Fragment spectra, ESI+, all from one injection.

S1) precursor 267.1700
84.081	46 "C5H10N+"
149.107	999 "C9H13N2+"
150.114	328
162.126	49 "C11H16N+"
203.154	417 "C13H19N2+ (loss of CH2O2 + H2O)"
204.158	54
205.170	50 "C13H21N2+ (loss of CH2O3)"
231.149	112 "C14H19N2O+ (loss of 2 H2O)"
249.160	847 "C14H21N2O2+ (loss of H2O)"
250.163	91
267.170	197 "C14H23N2O3+ (precursor)"
Call: Formula only (level 4): ion C14H23N2O3+; adduct uncertain. tR 1.7 min.

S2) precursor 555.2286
165.099	202 "C7H14N2NaO+"
166.083	145
211.104	450 "C8H16N2NaO3+"
235.102	50 "C5H16N4NaO5+"
253.115	69 "C10H18N2NaO4+"
295.125	95
321.109	80
323.118	76
325.104	114 "C14H17N2O7+"
349.099	52
367.111	999
368.116	175
385.120	91
555.226	260 "C22H36N4NaO11+ (precursor)"
Call: C22H36N4NaO11+; most likely C22H36N4O11 as [M+Na]+. No structure assigned. Class: Carboxylic acids and derivatives. Confidence 0.94. tR 1.7 min.
Structure candidates for C22H36N4O11 [M+Na]+, most likely first: CC(=O)NCCCCC(NC(=O)CC(O)(CC(=O)NC(CCCCNC(C)=O)C(=O)O)C(=O)O)C(=O)O (in silico) (0.20) | none of these (0.80)

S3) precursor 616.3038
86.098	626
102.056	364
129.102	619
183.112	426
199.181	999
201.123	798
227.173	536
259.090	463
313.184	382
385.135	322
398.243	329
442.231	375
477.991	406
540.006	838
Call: Unassigned. tR 3.2 min.

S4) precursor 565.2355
100.076	440 "C5H10NO+"
110.071	227
142.086	303 "C7H12NO2+"
145.097	121 "C6H13N2O2+"
159.113	150 "C7H15N2O2+"
163.108	157 "C6H15N2O3+"
205.118	999 "C8H17N2O4+"
239.113	173
255.096	189 "C11H15N2O5+"
273.109	154
315.118	200 "C13H19N2O7+"
519.232	101
547.221	106
565.234	99 "C22H37N4O13+ (precursor)"
Call: Formula C22H36N4O13, ion [M+H]+. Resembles Aerobactin (CC(=O)N(O)CCCCC(NC(=O)CC(O)(CC(=O)NC(CCCCN(O)C(C)=O)C(=O)O)C(=O)O)C(=O)O) but not peak for peak; possibly an isomer. Compound class: Organic acids and derivatives > Carboxylic acids and derivatives. tR 2.9 min.

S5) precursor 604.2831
86.096	266 "C5H12N+"
148.059	93 "C5H10NO4+"
201.123	426 "C9H17N2O3+"
202.124	45
229.117	347 "C10H17N2O4+"
230.121	46
231.061	142 "C8H11N2O6+"
261.143	183 "C11H21N2O5+"
344.146	999 "C16H24O8+•"
345.148	149
376.175	51 "C20H26NO6+"
429.234	117
457.227	75
604.287	63 "C25H42N5O12+ (precursor)"
Call: C25H42N5O12+; most likely C25H41N5O12 as [M+H]+. No structure assigned. Confidence 0.92. tR 3.0 min.
Structure candidates for C25H41N5O12 [M+H]+, most likely first: CCC(C)C(N)C(=O)NC(CC(=O)O)C(=O)NC(CC(=O)O)C(=O)NC(C(=O)NC(CCC(=O)O)C(=O)O)C(C)CC (in silico) (0.07) | CCC(C)C(NC(=O)C(CC(=O)O)NC(=O)C(CC(=O)O)NC(=O)C(N)CC(C)C)C(=O)NC(CCC(=O)O)C(=O)O (in silico) (0.05) | none of these (0.88)

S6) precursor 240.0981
107.060	150 "C6H7N2+"
109.076	101 "C6H9N2+"
121.076	144 "C7H9N2+"
135.055	334 "C7H7N2O+"
135.085	73
136.087	98 "C7H10N3+"
148.087	502 "C8H10N3+ (loss of C2H4O4)"
150.102	333 "C8H12N3+ (loss of C2H2O4)"
163.086	539 "C9H11N2O+ (loss of CH3NO3)"
176.081	967 "C9H10N3O+ (loss of CH2O2 + H2O)"
177.083	82
194.092	999 "C9H12N3O2+ (loss of CH2O2)"
195.095	84
240.098	189 "C10H14N3O4+ (precursor)"
Call: C10H14N3O4+; most likely C10H13N3O4 as [M+H]+. No structure assigned. Class: Carboxylic acids and derivatives. Confidence 0.92. tR 0.5 min.

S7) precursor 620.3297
136.075	280 "C8H10NO+"
169.133	388 "C9H17N2O+"
183.148	614 "C10H19N2O+"
197.128	999 "C10H17N2O2+"
211.144	513 "C11H19N2O2+"
310.213	304
311.124	655 "C14H19N2O6+"
374.208	235 "C22H30O5+•"
455.989	165
477.990	298
521.260	535 "C25H37N4O8+ (loss of C5H9NO)"
540.006	712
558.017	254
620.329	665 "C30H46N5O9+ (precursor)"
Call: C30H46N5O9+; most likely C30H45N5O9 as [M+H]+. No structure assigned. Class: Polypeptides. Confidence 0.99. tR 3.4 min.
Structure candidates for C30H45N5O9 [M+H]+, most likely first: CC(C)CC(NC(=O)C1CCCN1C(=O)C(N)C(C)C)C(=O)NC(Cc1ccc(O)cc1)C(=O)NC(CCC(=O)O)C(=O)O (in silico) (0.09) | CCC(C)C(NC(=O)C1CCCN1C(=O)C(N)C(C)C)C(=O)NC(Cc1ccc(O)cc1)C(=O)NC(CCC(=O)O)C(=O)O (in silico) (0.06) | none of these (0.85)

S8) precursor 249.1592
149.107	827 "C9H13N2+"
150.114	324 "C9H14N2+•"
162.128	66 "C11H16N+ (loss of C3H5NO2)"
203.154	326 "C13H19N2+ (loss of CH2O2)"
204.157	35
231.149	130 "C14H19N2O+ (loss of H2O)"
232.153	36
249.160	999 "C14H21N2O2+ (precursor)"
Call: Ion C14H21N2O2+; neutral C14H20N2O2, RDBE 6; structure open. tR 2.3 min.

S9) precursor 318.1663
84.044	307 "C4H6NO+"
86.096	380 "C5H12N+"
96.044	114 "C5H6NO+"
102.055	999 "C4H8NO2+"
124.039	138 "C6H6NO2+"
132.101	391 "C6H14NO2+"
141.065	902 "C6H9N2O2+"
142.046	87
159.076	802 "C6H11N2O3+"
166.088	94
187.070	124 "C7H11N2O4+"
197.128	220 "C10H17N2O2+"
201.121	136
243.136	197
Call: C13H24N3O6+; most likely C13H23N3O6 as [M+H]+. No structure assigned. Class: Carboxylic acids and derivatives. Confidence 0.99. tR 0.8 min.
Structure candidates for C13H23N3O6 [M+H]+, most likely first: Gly-Glu-Leu, CC(C)CC(NC(=O)C(CCC(=O)O)NC(=O)CN)C(=O)O (0.12) | Gly-Glu-Ile, CCC(C)C(NC(=O)C(CCC(=O)O)NC(=O)CN)C(=O)O (0.08) | none of these (0.80)

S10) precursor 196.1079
109.075	78 "C6H9N2+ (loss of C3H5NO2)"
122.084	57
123.090	54
135.080	47
136.088	62
137.107	999 "C8H13N2+ (loss of CHNO2)"
138.111	103
150.103	304 "C8H12N3+ (loss of CH2O2)"
179.118	86
Call: Ion formula probably C9H14N3O2+. Confidence 0.63. tR 0.7 min.

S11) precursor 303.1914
95.050	93 "C6H7O+"
148.075	93 "C9H10NO+"
162.127	129 "C11H16N+"
180.137	103 "C11H18NO+"
190.122	432 "C12H16NO+"
191.121	73
207.149	107 "C12H19N2O+ (loss of C2H8O4)"
208.132	753 "C12H18NO2+ (loss of C2H9NO3)"
209.119	104
226.143	999 "C12H20NO3+ (loss of C2H7NO2)"
227.147	103
249.158	125
267.169	123 "C14H23N2O3+ (loss of 2 H2O)"
285.181	181 "C14H25N2O4+ (loss of H2O)"
Call: Ion formula probably C14H27N2O5+. Confidence 0.80. tR 0.5 min.

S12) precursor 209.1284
109.076	57 "C6H9N2+"
149.107	999 "C9H13N2+ (loss of C2H4O2)"
150.113	217
191.118	120 "C11H15N2O+ (loss of H2O)"
209.128	357 "C11H17N2O2+ (precursor)"
Call: Ion formula C11H17N2O2+; adduct and structure open. Confidence 0.99. tR 0.6 min.

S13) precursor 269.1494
101.060	83 "C5H9O2+"
109.076	584 "C6H9N2+"
110.078	46
151.087	456 "C8H11N2O+"
169.096	136 "C8H13N2O2+"
209.128	999 "C11H17N2O2+ (loss of C2H4O2)"
210.131	93
251.139	340 "C13H19N2O3+ (loss of H2O)"
252.143	55
269.149	745 "C13H21N2O4+ (precursor)"
Call: C13H21N2O4+; most likely C13H20N2O4 as [M+H]+. No structure assigned. Confidence 0.99. tR 0.8 min.

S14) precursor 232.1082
118.064	143 "C8H8N+"
132.081	113 "C9H10N+"
144.068	72
145.076	284 "C9H9N2+ (loss of C3H5NO2)"
146.078	54
159.092	290 "C10H11N2+ (loss of C2H3NO2)"
169.075	61 "C11H9N2+ (loss of CH5NO2)"
170.071	84 "C10H8N3+ (loss of C2H6O2)"
171.078	200 "C10H9N3+•"
184.086	44 "C11H10N3+ (loss of CH4O2)"
186.102	363 "C11H12N3+ (loss of CH2O2)"
214.097	999 "C12H12N3O+ (loss of H2O)"
215.100	106
232.108	394 "C12H14N3O2+ (precursor)"
Call: C12H14N3O2+; most likely C12H13N3O2 as [M+H]+. No structure assigned. Confidence 0.95. tR 3.1 min.
Structure candidates for C12H13N3O2 [M+H]+, most likely first: Cc1nc2c([nH]1)CCCc1[nH]cc(C(=O)O)c1-2 (0.06) | 4-Formylaminoantipyrine, Cc1c(NC=O)c(=O)n(-c2ccccc2)n1C (0.06) | none of these (0.88)

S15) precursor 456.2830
86.098	376
125.071	417 "C6H9N2O+"
183.149	868 "C10H19N2O+"
184.108	380 "C8H14N3O2+"
195.076	709 "C9H11N2O3+"
211.145	357
212.103	388 "C9H14N3O3+"
220.145	424 "C14H20O2+•"
221.128	696 "C12H17N2O2+"
266.150	999 "C13H20N3O3+"
308.162	818
325.187	620
342.239	413 "C17H32N3O4+"
422.230	607
Call: C21H38N5O6+; most likely C21H37N5O6 as [M+H]+. No structure assigned. Confidence 0.99. tR 3.7 min.
Structure candidates for C21H37N5O6 [M+H]+, most likely first: CC(C)CC(NC(=O)C(CC(C)C)NC(=O)C1CCCN1C(=O)C(N)CC(N)=O)C(=O)O (in silico) (0.06) | CCC(C)C(NC(=O)C(CC(C)C)NC(=O)C1CCCN1C(=O)C(N)CC(N)=O)C(=O)O (in silico) (0.04) | CCC(C)C(NC(=O)C1CCCN1C(=O)C(N)CC(N)=O)C(=O)NC(CC(C)C)C(=O)O (in silico) (0.03) | none of these (0.87)

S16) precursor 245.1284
185.107	999 "C12H13N2+ (loss of C2H4O2)"
186.110	109
227.118	124 "C14H15N2O+ (loss of H2O)"
245.130	42 "C14H17N2O2+ (precursor)"
Call: Ion formula C14H17N2O2+; adduct and structure open. Confidence 1.00. tR 3.0 min.

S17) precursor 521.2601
70.067	82
136.075	405 "C8H10NO+"
137.079	53
148.061	63
183.148	999 "C10H19N2O+"
184.151	122
211.144	367 "C11H19N2O2+"
212.145	46
249.159	92 "C14H21N2O2+"
277.153	58 "C15H21N2O3+"
311.124	367 "C14H19N2O6+"
312.125	71
374.209	74
521.257	158 "C25H37N4O8+ (precursor)"
Call: C25H37N4O8+; most likely C25H36N4O8 as [M+H]+. No structure assigned. Class: Polypeptides. Confidence 1.00. tR 2.8 min.
Structure candidates for C25H36N4O8 [M+H]+, most likely first: CCC(C)C(NC(=O)C1CCCN1)C(=O)NC(Cc1ccc(O)cc1)C(=O)NC(CCC(=O)O)C(=O)O (in silico) (0.15) | CC(C)CC(NC(=O)C1CCCN1)C(=O)NC(Cc1ccc(O)cc1)C(=O)NC(CCC(=O)O)C(=O)O (in silico) (0.09) | none of these (0.76)

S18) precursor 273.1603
103.054	55 "C8H7+"
105.070	999 "C8H9+"
106.073	81
109.076	65 "C6H9N2+"
151.086	54 "C8H11N2O+"
213.139	976 "C14H17N2+ (loss of C2H4O2)"
214.142	136
255.150	464
256.152	60
273.160	594 "C16H21N2O2+ (precursor)"
Call: C16H21N2O2+; most likely C16H20N2O2 as [M+H]+. No structure assigned. Confidence 0.99. tR 3.7 min.

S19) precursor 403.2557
86.096	706 "C5H12N+"
120.066	42 "C4H10NO3+"
129.102	119 "C6H13N2O+"
142.121	112 "C8H16NO+"
143.118	999 "C7H15N2O+"
144.120	104
169.131	48
171.113	191 "C8H15N2O2+"
173.127	69 "C8H17N2O2+"
187.144	906 "C9H19N2O2+"
189.123	187 "C8H17N2O3+"
197.129	190 "C10H17N2O2+"
215.139	322 "C10H19N2O3+"
233.150	165 "C10H21N2O4+"
Call: C18H35N4O6+; most likely C18H34N4O6 as [M+H]+. No structure assigned. Confidence 0.95. tR 3.2 min.

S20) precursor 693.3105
70.067	46
136.075	177 "C8H10NO+"
185.091	63 "C8H13N2O3+"
213.087	118
265.119	248
266.121	49
288.119	999 "C11H18N3O6+"
289.122	103
293.114	347 "C15H13N6O+"
294.117	69
401.204	162
406.197	44 "C20H28N3O6+"
693.312	45 "C31H45N6O12+ (precursor)"
Call: C31H45N6O12+; most likely C31H44N6O12 as [M+H]+. No structure assigned. Class: Polypeptides. Confidence 0.97. tR 3.5 min.

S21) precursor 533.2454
84.080	131 "C5H10N+"
126.091	999 "C7H12NO+"
127.093	95
143.118	96 "C7H15N2O+"
189.123	791 "C8H17N2O3+"
190.126	110
239.102	43 "C11H15N2O4+"
281.112	120 "C13H17N2O5+"
299.123	123 "C13H19N2O6+"
317.133	51 "C13H21N2O7+"
344.144	43 "C14H22N3O7+"
487.238	81 "C21H35N4O9+ (loss of CH2O2)"
515.238	56
533.247	41 "C22H37N4O11+ (precursor)"
Call: C22H37N4O11+; most likely C22H36N4O11 as [M+H]+. No structure assigned. Class: Carboxylic acids and derivatives. Confidence 0.98. tR 1.7 min.
Structure candidates for C22H36N4O11 [M+H]+, most likely first: CC(=O)NCCCCC(NC(=O)CC(O)(CC(=O)NC(CCCCNC(C)=O)C(=O)O)C(=O)O)C(=O)O (in silico) (0.18) | none of these (0.82)

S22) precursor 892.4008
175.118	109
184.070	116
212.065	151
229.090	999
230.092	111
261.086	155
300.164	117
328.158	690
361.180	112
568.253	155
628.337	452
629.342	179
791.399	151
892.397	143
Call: No annotation. tR 3.8 min.

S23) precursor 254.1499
95.060	115 "C5H7N2+"
96.068	190
109.076	999 "C6H9N2+"
110.077	82
124.087	114 "C6H10N3+"
126.103	228 "C6H12N3+"
135.054	110 "C7H7N2O+"
135.092	257 "C8H11N2+"
153.065	329 "C7H9N2O2+"
170.092	171 "C7H12N3O2+ (loss of C5H8O)"
177.102	90 "C10H13N2O+ (loss of C2H7NO2)"
195.113	243 "C10H15N2O2+ (loss of C2H5NO)"
208.144	119 "C11H18N3O+ (loss of CH2O2)"
254.149	278 "C12H20N3O3+ (precursor)"
Call: C12H20N3O3+; most likely C12H19N3O3 as [M+H]+. No structure assigned. Class: Carboxylic acids and derivatives. Confidence 0.95. tR 0.5 min.
Structure candidates for C12H19N3O3 [M+H]+, most likely first: CCCCC(=O)NC(Cc1cncn1C)C(=O)O (in silico) (0.17) | CC(C)CC(=O)NC(Cc1cncn1C)C(=O)O (in silico) (0.07) | none of these (0.76)

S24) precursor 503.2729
84.046	85
86.097	276 "C5H12N+"
102.055	189 "C4H8NO2+"
132.103	86
167.082	241 "C8H11N2O2+"
195.077	187 "C9H11N2O3+"
213.087	247 "C9H13N2O4+"
215.138	125 "C10H19N2O3+"
231.098	999 "C9H15N2O5+"
232.101	115
241.082	279 "C10H13N2O5+"
245.187	259
259.092	653 "C10H15N2O6+"
260.096	111
Call: C22H39N4O9+; most likely C22H38N4O9 as [M+H]+. No structure assigned. Confidence 0.99. tR 3.6 min.

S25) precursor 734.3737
136.075	133 "C8H10NO+"
183.149	579 "C10H19N2O+"
184.152	66
186.125	282
211.144	487 "C11H19N2O2+"
212.148	67
214.119	177
311.125	537 "C15H15N6O2+"
311.171	140 "C14H23N4O4+"
312.128	88
374.208	198 "C21H24N7+"
424.257	64
521.262	999
522.264	307
Call: C34H52N7O11+; most likely C34H51N7O11 as [M+H]+. No structure assigned. Confidence 0.97. tR 3.5 min.

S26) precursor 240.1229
106.064	364 "C7H8N+"
120.044	123 "C7H6NO+"
123.080	78 "C8H11O+"
134.059	380 "C8H8NO+"
138.055	146 "C7H8NO2+"
148.109	117
150.058	63
152.070	999 "C8H10NO2+ (loss of C4H8O2)"
153.071	79
166.122	100 "C10H16NO+ (loss of C2H2O3)"
176.107	88 "C11H14NO+ (loss of CH2O2 + H2O)"
184.061	60 "C8H10NO4+ (loss of C4H8)"
194.117	367 "C11H16NO2+ (loss of CH2O2)"
240.122	135 "C12H18NO4+ (precursor)"
Call: C12H18NO4+; most likely C12H17NO4 as [M+H]+. No structure assigned. Confidence 0.92. tR 3.0 min.
Structure candidates for C12H17NO4 [M+H]+, most likely first: CC1=C(C(=O)O)C(C(C)C)C(C(=O)O)=C(C)N1 (0.15) | CCCC1C(C(=O)O)=C(C)NC(C)=C1C(=O)O (0.10) | none of these (0.75)

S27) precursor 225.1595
109.076	653 "C6H9N2+"
123.092	43 "C7H11N2+"
151.086	280 "C8H11N2O+ (loss of C4H10O)"
165.138	999 "C10H17N2+ (loss of C2H4O2)"
166.140	64
207.149	281 "C12H19N2O+ (loss of H2O)"
208.152	50
225.158	190 "C12H21N2O2+ (precursor)"
Call: C12H21N2O2+; most likely C12H20N2O2 as [M+H]+. No structure assigned. Class: Azoles. Confidence 1.00. tR 2.9 min.
Structure candidates for C12H20N2O2 [M+H]+, most likely first: Cc1nn(CC(C)C)c(C)c1CCC(=O)O (0.10) | none of these (0.90)

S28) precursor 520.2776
70.067	70
120.081	495 "C8H10N+"
121.084	67
143.118	332 "C7H15N2O+"
171.113	175 "C8H15N2O2+"
203.103	999 "C8H15N2O4+"
204.106	103
217.132	40
235.110	50
245.129	49
350.173	156 "C19H26O6+•"
351.177	65
Call: C25H38N5O7+; most likely C25H37N5O7 as [M+H]+. No structure assigned. Class: Polypeptides. Confidence 0.99. tR 3.5 min.

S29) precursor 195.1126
107.050	101 "C7H7O+ (loss of C3H8N2O)"
108.081	49 "C7H10N+ (loss of C3H5NO2)"
121.077	112
134.085	51
135.044	120 "C8H7O2+ (loss of C2H8N2)"
135.091	609 "C8H11N2+ (loss of C2H4O2)"
136.099	999 "C8H12N2+•"
137.100	75
149.107	994 "C9H13N2+ (loss of CH2O2)"
150.112	427
151.123	95 "C9H15N2+ (loss of CO2)"
162.080	58
177.102	127 "C10H13N2O+ (loss of H2O)"
195.112	483 "C10H15N2O2+ (precursor)"
Call: C10H15N2O2+; most likely C10H14N2O2 as [M+H]+. No structure assigned. Class: Diazines. Confidence 0.99. tR 2.5 min.

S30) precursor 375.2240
86.097	231 "C5H12N+"
128.105	86
173.128	999 "C8H17N2O2+"
175.106	97
196.109	55
201.122	137
Call: C16H31N4O6+; most likely C16H30N4O6 as [M+H]+. No structure assigned. Confidence 0.96. tR 1.5 min.

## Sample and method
Source given for the study: food metagenome
Acquired on: maXis
Preparation in this study: Ethanol extraction (FoodOmics protocol); C18 reversed-phase UHPLC; Bruker maXis Impact qTOF, positive polarity, MS and MS/MS.
This injection: material: turkey; extract: ethanol; method: C18 reversed-phase UHPLC, maXis Impact, positive mode
Dataset: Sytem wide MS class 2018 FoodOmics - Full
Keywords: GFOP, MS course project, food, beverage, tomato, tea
